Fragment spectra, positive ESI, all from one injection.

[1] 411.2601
70.065 100 C4H8N+
72.081 11 C4H10N+
84.044 6 C4H6NO+
84.081 9 C5H10N+
86.096 9 C5H12N+
98.060 5 C5H8NO+
110.071 4 C5H8N3+
120.081 4 C8H10N+
126.055 6 C6H8NO2+
129.102 11 C6H13N2O+
169.133 30 C9H17N2O+
197.128 23 C10H17N2O2+
215.139 25 C10H19N2O3+
312.191 26 C15H26N3O4+ (loss of C5H9NO)
Annotation: C20H35N4O5+; most likely C20H34N4O5 as [M+H]+. No structure assigned. Class: Polypeptides. RT 118 s.
Ranked candidates for C20H34N4O5 [M+H]+: 21% CC(C)C(N)C(=O)N1CCCC1C(=O)NC(C(=O)N1CCCC1C(=O)O)C(C)C (in silico) | 4% Pro-Val-Val-Pro, CC(C)C(NC(=O)C1CCCN1)C(=O)NC(C(=O)N1CCCC1C(=O)O)C(C)C | 75% not listed

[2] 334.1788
70.065 48 C4H8N+
84.081 6 C5H10N+
86.097 100 C5H12N+
120.081 7 C8H10N+
129.102 7 C6H13N2O+
130.065 7 C9H8N+
141.102 16 C7H13N2O+
150.058 31 C5H12NO2S+
157.134 34 C8H17N2O+
169.097 12 C8H13N2O2+
185.128 22 C9H17N2O2+
188.071 13
205.097 6 C11H13N2O2+
221.095 16 C8H17N2O3S+
Annotation: C14H28N3O4S+; most likely C14H27N3O4S as [M+H]+. No structure assigned. RT 120 s.
Ranked candidates for C14H27N3O4S [M+H]+: 30% Ala-Ile-Met, CCC(C)C(NC(=O)C(C)N)C(=O)NC(CCSC)C(=O)O | 8% Ala-Leu-Met, CSCCC(NC(=O)C(CC(C)C)NC(=O)C(C)N)C(=O)O | 62% not listed

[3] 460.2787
70.065 10 C4H8N+
72.081 6 C4H10N+
84.081 14 C5H10N+
86.096 100 C5H12N+
129.102 12 C6H13N2O+
131.118 15 C6H15N2O+
133.061 6 C4H9N2O3+
173.128 5 C8H17N2O2+
187.144 6 C9H19N2O2+
197.128 6 C10H17N2O2+
208.097 4
225.123 8 C11H17N2O3+
242.150 25 C11H20N3O3+
246.145 5 C10H20N3O4+
Annotation: The ion is C20H38N5O7+. RT 124 s.

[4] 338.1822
70.065 51 C4H8N+
86.096 22 C5H12N+
110.071 66 C5H8N3+
166.097 20 C8H12N3O+
167.093 17 C7H11N4O+
175.119 18 C6H15N4O2+
195.088 74 C8H11N4O2+
221.103 23 C10H13N4O2+
239.114 49 C10H15N4O3+ (loss of C5H9NO)
248.151 22 C12H18N5O+ (loss of C3H6O3)
276.145 100 C13H18N5O2+ (loss of C2H6O2)
294.156 25 C13H20N5O3+ (loss of C2H4O)
302.161 37 C15H20N5O2+ (loss of 2 H2O)
338.182 38 C15H24N5O4+ precursor
Annotation: The ion is C15H24N5O4+. RT 125 s.

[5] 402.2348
70.065 14 C4H8N+
72.081 100 C4H10N+
86.096 55 C5H12N+
127.050 12 C5H7N2O2+
129.102 15 C6H13N2O+
132.102 8 C6H14NO2+
144.077 26 C5H10N3O2+
172.072 72 C6H10N3O3+
209.092 8 C10H13N2O3+
212.103 18 C9H14N3O3+
226.119 9 C10H16N3O3+
231.171 7 C11H23N2O3+
254.113 17 C11H16N3O4+
271.140 44 C11H19N4O4+
Annotation: C17H32N5O6+; most likely C17H31N5O6 as [M+H]+. No structure assigned. RT 125 s.
Ranked candidates for C17H31N5O6 [M+H]+: 9% CC(C)CC(NC(=O)C(NC(=O)C(CC(N)=O)NC(=O)CN)C(C)C)C(=O)O (in silico) | 3% CCC(C)C(NC(=O)C(NC(=O)C(CC(N)=O)NC(=O)CN)C(C)C)C(=O)O (in silico) | 88% not listed

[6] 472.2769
70.065 83 C4H8N+
72.081 17 C4H10N+
86.096 100 C5H12N+
157.097 35 C7H13N2O2+
167.081 80 C8H11N2O2+
173.128 15 C8H17N2O2+
175.108 17 C7H15N2O3+
185.092 86 C8H13N2O3+
185.165 16 C10H21N2O+
280.165 45 C14H22N3O3+
298.176 45 C14H24N3O4+
369.250 13 C18H33N4O4+
397.245 13 C19H33N4O5+ (loss of C2H5NO2)
472.276 13 C21H38N5O7+ precursor
Annotation: C21H38N5O7+; most likely C21H37N5O7 as [M+H]+. No structure assigned. RT 127 s.
Ranked candidates for C21H37N5O7 [M+H]+: 10% CCC(C)C(NC(=O)C(CO)NC(=O)C1CCCN1)C(=O)NC(C(=O)NCC(=O)O)C(C)C (in silico) | 3% CC(C)CC(NC(=O)C(CO)NC(=O)C1CCCN1)C(=O)NC(C(=O)NCC(=O)O)C(C)C (in silico) | 87% not listed

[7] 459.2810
69.070 3
70.065 9 C4H8N+
72.081 49 C4H10N+
84.081 4 C5H10N+
86.096 100 C5H12N+
129.102 5 C6H13N2O+
136.076 4
148.060 19 C5H10NO4+
171.149 41 C9H19N2O+
185.165 8 C10H21N2O+
199.144 33 C10H19N2O2+
213.160 6 C11H21N2O2+
261.144 41 C11H21N2O5+
312.229 4 C16H30N3O3+
Annotation: C21H39N4O7+; most likely C21H38N4O7 as [M+H]+. No structure assigned. Class: Polypeptides. RT 127 s.
Ranked candidates for C21H38N4O7 [M+H]+: 14% CCC(C)C(NC(=O)C(NC(=O)C(N)C(C)C)C(C)C)C(=O)NC(CCC(=O)O)C(=O)O | 4% CC(C)CC(NC(=O)C(NC(=O)C(N)C(C)C)C(C)C)C(=O)NC(CCC(=O)O)C(=O)O (in silico) | 82% not listed

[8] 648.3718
70.065 100 C4H8N+
72.081 8 C4H10N+
84.081 11 C5H10N+
115.087 12 C5H11N2O+
120.081 14 C8H10N+
129.102 23 C6H13N2O+
130.086 7 C6H12NO2+
147.113 23 C6H15N2O2+
217.134 75 C13H17N2O+
238.118 15 C11H16N3O3+
245.128 52 C14H17N2O2+
246.181 20 C11H24N3O3+
344.198 8 C19H26N3O3+
490.303 12
Annotation: C31H50N7O8+; most likely C31H49N7O8 as [M+H]+. No structure assigned. RT 128 s.

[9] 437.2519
70.065 47 C4H8N+
72.081 6 C4H10N+
86.096 23 C5H12N+
110.071 40 C5H8N3+
116.070 4 C5H10NO2+
120.081 4
156.077 100 C6H10N3O2+
157.133 16 C8H17N2O+
166.061 8 C7H8N3O2+
185.128 4
207.124 5 C10H15N4O+
235.119 84 C11H15N4O2+
253.129 87 C11H17N4O3+
437.247 11 C20H33N6O5+ precursor
Annotation: C20H33N6O5+; most likely C20H32N6O5 as [M+H]+. No structure assigned. RT 141 s.
Ranked candidates for C20H32N6O5 [M+H]+: 8% CCC(C)C(NC(=O)C(C)N)C(=O)N1CCCC1C(=O)NC(Cc1cnc[nH]1)C(=O)O (in silico) | 7% CC(C)CC(NC(=O)C(C)N)C(=O)N1CCCC1C(=O)NC(Cc1cnc[nH]1)C(=O)O (in silico) | 85% not listed

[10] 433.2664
70.065 12 C4H8N+
72.081 5 C4H10N+
84.081 5 C5H10N+
86.096 100 C5H12N+
129.102 5 C6H13N2O+
132.102 6 C6H14NO2+
142.123 5 C8H16NO+
173.128 19 C8H17N2O2+
187.144 8 C9H19N2O2+
201.123 15 C9H17N2O3+
215.139 7 C10H19N2O3+
219.134 12 C9H19N2O4+
233.149 8 C10H21N2O4+
284.161 6 C13H22N3O4+
Annotation: C19H37N4O7+; most likely C19H36N4O7 as [M+H]+. No structure assigned. RT 142 s.

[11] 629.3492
70.065 100 C4H8N+
86.096 15 C5H12N+
171.113 11 C8H15N2O2+
181.097 46 C9H13N2O2+
185.092 7 C8H13N2O3+
199.108 16 C9H15N2O3+
217.118 33 C9H17N2O4+
238.119 8 C11H16N3O3+
264.134 24 C13H18N3O3+
282.145 62 C13H20N3O4+
300.155 25 C13H22N3O5+
385.245 15 C18H33N4O5+
395.228 16
413.240 13
Annotation: C28H49N6O10+; most likely C28H48N6O10 as [M+H]+. No structure assigned. Class: Polypeptides. RT 142 s.

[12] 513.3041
70.065 29 C4H8N+
72.081 7 C4H10N+
86.096 67 C5H12N+
127.086 9 C6H11N2O+
133.061 9 C4H9N2O3+
136.076 22 C8H10NO+
155.081 100 C7H11N2O2+
199.180 6 C11H23N2O+
240.171 10 C12H22N3O2+
246.145 8 C10H20N3O4+
268.165 40 C13H22N3O3+
353.255 9 C18H33N4O3+
381.249 8 C19H33N4O4+
513.302 8 C23H41N6O7+ precursor
Annotation: C23H41N6O7+; most likely C23H40N6O7 as [M+H]+. No structure assigned. RT 142 s.

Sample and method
Source given for the study: environmental samples
MS platform: Q Exactive
Method: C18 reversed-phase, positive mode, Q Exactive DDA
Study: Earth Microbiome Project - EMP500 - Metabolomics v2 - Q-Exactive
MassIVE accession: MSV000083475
